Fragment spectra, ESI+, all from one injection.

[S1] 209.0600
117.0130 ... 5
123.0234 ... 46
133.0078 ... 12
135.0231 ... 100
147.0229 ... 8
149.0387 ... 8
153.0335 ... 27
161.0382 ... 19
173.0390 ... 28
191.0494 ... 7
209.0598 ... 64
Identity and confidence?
Precursor ion composition C14H9O2+; no structure assigned. Eluted at 15.4 min.

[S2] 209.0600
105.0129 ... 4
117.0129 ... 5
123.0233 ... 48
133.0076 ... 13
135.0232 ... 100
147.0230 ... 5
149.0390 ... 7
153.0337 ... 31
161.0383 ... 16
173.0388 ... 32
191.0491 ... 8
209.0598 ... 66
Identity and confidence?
Formula only (level 4): ion C14H9O2+; adduct uncertain. Eluted at 15.5 min.

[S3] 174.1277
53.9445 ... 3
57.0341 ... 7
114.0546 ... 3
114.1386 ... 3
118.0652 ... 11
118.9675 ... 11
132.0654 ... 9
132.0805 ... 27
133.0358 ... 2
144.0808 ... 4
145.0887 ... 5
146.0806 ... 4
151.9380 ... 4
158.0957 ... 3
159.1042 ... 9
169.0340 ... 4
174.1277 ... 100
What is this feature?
Likely formula C12H15N ([M+H]+, ion C12H16N+). Eluted at 15.5 min.
Chance of each structure for C12H15N [M+H]+: 2,2,4-Trimethyl-1,2-dihydroquinoline, CC1=CC(C)(C)Nc2ccccc21, p=0.14 | other, p=0.86
Peak formulas, by exact mass: m/z 174.1277 precursor | m/z 159.1042 C11H13N+• | m/z 158.0957 C11H12N+ (loss of CH4) | m/z 145.0887 C10H11N+• | m/z 144.0808 C10H10N+ (loss of C2H6) | m/z 132.0805 C9H10N+ (loss of C3H6) | m/z 118.0652 C8H8N+ (loss of C4H8)

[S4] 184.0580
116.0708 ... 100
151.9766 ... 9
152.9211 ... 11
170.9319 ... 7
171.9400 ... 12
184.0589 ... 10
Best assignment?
No confident match or formula. Eluted at 15.5 min.

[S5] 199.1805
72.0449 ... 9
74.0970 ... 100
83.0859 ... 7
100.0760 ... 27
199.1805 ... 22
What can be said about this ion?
Likely formula C11H22N2O ([M+H]+, ion C11H23N2O+). Class: Organic carbonic acids and derivatives. Eluted at 15.5 min.
Chance of each structure for C11H22N2O [M+H]+: 3-cyclohexyl-1,1-diethylurea, CCN(CC)C(=O)NC1CCCCC1, p=0.20 | other, p=0.80
Peak formulas, by exact mass: m/z 199.1805 precursor | m/z 100.0760 C5H10NO+ (loss of C6H13N) | m/z 83.0859 C6H11+ | m/z 74.0970 C4H12N+ | m/z 72.0449 C3H6NO+

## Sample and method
Acquired on: Q Exactive HF
Preparation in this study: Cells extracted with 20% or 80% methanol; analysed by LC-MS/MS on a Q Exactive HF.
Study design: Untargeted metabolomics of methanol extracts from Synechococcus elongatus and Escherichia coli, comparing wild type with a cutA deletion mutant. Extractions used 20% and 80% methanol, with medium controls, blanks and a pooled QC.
Extract: 20% methanol
Medium: BG11
Run type: medium control
Title: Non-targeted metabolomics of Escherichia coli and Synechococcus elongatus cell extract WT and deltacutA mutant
